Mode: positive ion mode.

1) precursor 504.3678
(504.3633,55%)(precursor) (488.3428,20%) (487.3369,100%)(C30H47O5+ (loss of NH3)) (486.3269,7%)
(470.3328,14%) (469.3268,74%)(C30H45O4+ (loss of H2O + NH3)) (468.3247,6%) (455.3441,6%)
(453.3308,19%) (452.3178,8%)(C29H42NO3+ (loss of CH8O2)) (451.3181,26%)(C30H43O3+ (loss of 2 H2O + NH3)) (441.3336,7%)(C29H45O3+ (loss of CH5NO2))
(435.3228,5%) (433.3016,5%) (424.3562,5%)(C29H46NO+ (loss of CH4O4)) (423.3557,7%)
(411.2847,5%)(C27H39O3+ (loss of C3H11NO2)) (205.1547,6%) (201.1629,5%)(C15H21+) (189.1609,4%)
(177.1602,5%) (175.1493,5%)(C13H19+) (173.1312,5%)(C13H17+) (135.1141,4%)
(121.0994,5%) (109.1004,6%)(C8H13+)
-> C30H50NO5+; most likely C30H46O5 as [M+NH4]+. No structure assigned. (p = 0.95). Retention 8.5 min.

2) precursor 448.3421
(448.3389,88%)(precursor) (432.3140,15%) (431.3119,87%)(C27H43O4+ (loss of NH3)) (430.3337,19%)(C27H44NO3+ (loss of H2O))
(430.3025,13%) (429.3129,6%) (414.3090,22%) (413.3013,100%)(C27H41O3+ (loss of H2O + NH3))
(412.3256,11%) (395.2886,14%) (385.3038,11%) (328.2659,12%)(C22H34NO+)
(327.2676,54%)(C23H35O+) (205.1573,7%)(C14H21O+) (203.1741,7%) (195.1360,9%)(C12H19O2+)
(191.1442,6%)(C13H19O+) (177.1597,9%) (177.1258,13%)(C12H17O+) (175.1103,7%)(C12H15O+)
(163.1489,7%)(C12H19+) (159.1207,7%) (151.1469,24%)(C11H19+) (151.0737,7%)(C9H11O2+)
(133.0973,6%) (109.1016,7%)(C8H13+) (95.0847,6%)(C7H11+) (85.0639,8%)(C5H9O+)
-> Ion formula probably C27H46NO4+. (p = 0.56). Retention 8.5 min.

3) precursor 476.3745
(476.3712,34%)(precursor) (460.3444,9%) (459.3435,61%)(C29H47O4+ (loss of NH3)) (458.3629,23%)(C29H48NO3+ (loss of H2O))
(457.3592,14%) (442.3707,14%) (442.3299,19%)(C28H44NO3+ (loss of CH6O)) (441.3356,100%)(C29H45O3+ (loss of H2O + NH3))
(440.3534,21%)(C29H46NO2+ (loss of 2 H2O)) (439.3496,9%) (425.3351,8%) (424.3225,9%)
(423.3564,32%) (423.3221,37%)(C29H43O2+ (loss of 2 H2O + NH3)) (413.3316,8%) (399.3245,7%)(C27H43O2+ (loss of C2H7NO2))
(359.2888,7%) (209.1855,9%) (207.1708,7%) (201.1616,8%)(C15H21+)
(191.1790,8%) (177.1619,9%) (177.1252,22%)(C12H17O+) (163.1478,7%)(C12H19+)
(161.1300,9%) (135.1150,8%)(C10H15+) (109.0995,14%)(C8H13+) (95.0838,7%)(C7H11+)
-> Ion formula C29H50NO4+; adduct and structure open. (p = 0.98). Retention 8.5 min.

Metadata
Organism: Euphorbia platyclada
Acquired on: Maxis II q-TOF
Preparation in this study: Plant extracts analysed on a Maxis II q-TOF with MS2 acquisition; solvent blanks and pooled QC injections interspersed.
Title: Various plant parts
